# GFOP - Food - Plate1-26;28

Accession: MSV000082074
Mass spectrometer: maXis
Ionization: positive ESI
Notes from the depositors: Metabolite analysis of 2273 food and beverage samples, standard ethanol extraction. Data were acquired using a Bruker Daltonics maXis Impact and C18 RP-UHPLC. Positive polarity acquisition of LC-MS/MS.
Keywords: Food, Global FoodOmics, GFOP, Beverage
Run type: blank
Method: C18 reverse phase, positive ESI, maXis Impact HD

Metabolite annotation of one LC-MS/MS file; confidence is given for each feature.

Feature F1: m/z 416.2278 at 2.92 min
{"ms2": [[81.069, 8], [84.080, 5, "C5H10N+"], [102.092, 7, "C5H12NO+"], [115.039, 9, "C5H7O3+"], [123.116, 32, "C9H15+"], [128.105, 2], [145.047, 13], [159.065, 43, "C7H11O4+"], [176.088, 4], [202.069, 3], [202.107, 60, "C9H16NO4+"], [203.113, 3], [216.123, 100, "C10H18NO4+"], [217.127, 19], [237.026, 3], [242.140, 10, "C12H20NO4+"], [242.986, 3], [416.230, 22, "C20H34NO8+ precursor"]]}
Best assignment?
Likely formula C20H33NO8 ([M+H]+, ion C20H34NO8+). Estimated probability 0.98.
Candidates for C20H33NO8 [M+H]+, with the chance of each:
  COC(=O)CCC(=O)OCCN1C(C)(C)CC(OC(=O)CCC(=O)O)CC1(C)C (in silico) 0.17
  something else 0.83

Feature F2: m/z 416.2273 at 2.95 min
{"ms2": [[123.117, 26, "C9H15+"], [145.049, 37, "C6H9O4+"], [202.106, 100, "C9H16NO4+"], [203.110, 12], [216.124, 14, "C10H18NO4+"], [219.009, 5], [228.121, 9], [416.227, 16, "C20H34NO8+ precursor"]]}
Best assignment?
Likely formula C20H33NO8 ([M+H]+, ion C20H34NO8+). Estimated probability 0.92.
Candidates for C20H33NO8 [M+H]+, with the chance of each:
  COC(=O)CCC(=O)OC1CC(C)(C)N(CCOC(=O)CCC(=O)O)C(C)(C)C1 (in silico) 0.21
  something else 0.79

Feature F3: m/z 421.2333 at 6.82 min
{"ms2": [[98.976, 7], [131.001, 37], [146.983, 52, "C4H4O4P+"], [149.012, 55], [167.023, 15], [191.023, 9], [203.046, 14], [221.055, 32, "C6H15NaO5P+"], [223.047, 15], [321.142, 82, "C12H27NaO6P+"], [322.144, 12], [419.182, 75], [421.235, 100, "C18H39NaO7P+ precursor"]]}
Which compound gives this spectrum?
Best structure, with high confidence: Tri(butoxyethyl)phosphate, CCCCOCCOP(=O)(OCCOCCCC)OCCOCCCC (C18H39O7P, [M+Na]+). Class: Organic phosphoric acids and derivatives. Estimated probability 0.91.
Candidates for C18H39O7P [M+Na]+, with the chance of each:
  Tri(butoxyethyl)phosphate, CCCCOCCOP(=O)(OCCOCCCC)OCCOCCCC 0.91
  something else 0.09

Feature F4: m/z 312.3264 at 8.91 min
{"ms2": [[88.076, 13, "C4H10NO+"], [89.080, 1], [312.326, 100, "C20H42NO+ precursor"]]}
Which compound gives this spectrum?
The ion is C20H42NO+. Estimated probability 0.99.

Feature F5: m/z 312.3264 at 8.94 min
{"ms2": [[88.076, 27, "C4H10NO+"], [89.080, 5], [310.312, 8], [312.326, 100, "C20H42NO+ precursor"]]}
What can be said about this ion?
The ion is C20H42NO+. Estimated probability 1.00.

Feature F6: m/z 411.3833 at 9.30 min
{"ms2": [[67.054, 7, "C5H7+"], [69.070, 5, "C5H9+"], [81.073, 6], [107.084, 6], [109.101, 100, "C8H13+"], [110.104, 20], [135.003, 5]]}
Which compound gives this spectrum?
The ion is C26H51O3+. Class: Fatty Acyls. Estimated probability 0.91.

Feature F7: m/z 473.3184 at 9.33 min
{"ms2": [[147.119, 2], [249.068, 21, "C13H14O3P+"], [305.129, 42, "C17H22O3P+"], [306.134, 6], [361.193, 100, "C21H30O3P+"], [362.196, 29], [363.206, 3], [417.257, 19, "C25H38O3P+ (loss of C4H8)"], [418.262, 3]]}
Annotation?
Likely formula C29H45O3P ([M+H]+, ion C29H46O3P+). Class: Benzene and substituted derivatives. Estimated probability 0.94.
Candidates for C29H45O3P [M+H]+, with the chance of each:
  CC(C)(C)c1ccc(OP(C)(=O)Oc2ccc(C(C)(C)C)cc2C(C)(C)C)c(C(C)(C)C)c1 0.25
  bis(2,4-ditert-butylphenyl) methyl phosphite, COP(Oc1ccc(C(C)(C)C)cc1C(C)(C)C)Oc1ccc(C(C)(C)C)cc1C(C)(C)C 0.14
  Cc1cc(C(C)(C)C)c(OP(O)Oc2ccc(C(C)(C)C)cc2C(C)(C)C)c(C(C)(C)C)c1 0.11
  something else 0.50

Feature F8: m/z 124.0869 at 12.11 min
{"ms2": [[83.061, 26, "C4H7N2+ (loss of C2H3N)"], [84.066, 5], [107.061, 4, "C6H7N2+ (loss of NH3)"], [124.087, 100, "C6H10N3+ precursor"]]}
What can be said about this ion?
The ion is C6H10N3+. Estimated probability 1.00.

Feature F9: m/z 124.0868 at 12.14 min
{"ms2": [[62.932, 2], [66.033, 3, "C4H4N+ (loss of C2H6N2)"], [83.061, 23, "C4H7N2+ (loss of C2H3N)"], [84.065, 2], [107.061, 10, "C6H7N2+ (loss of NH3)"], [108.068, 2], [122.092, 2], [124.086, 100, "C6H10N3+ precursor"]]}
What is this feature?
The ion is C6H10N3+. Estimated probability 1.00.
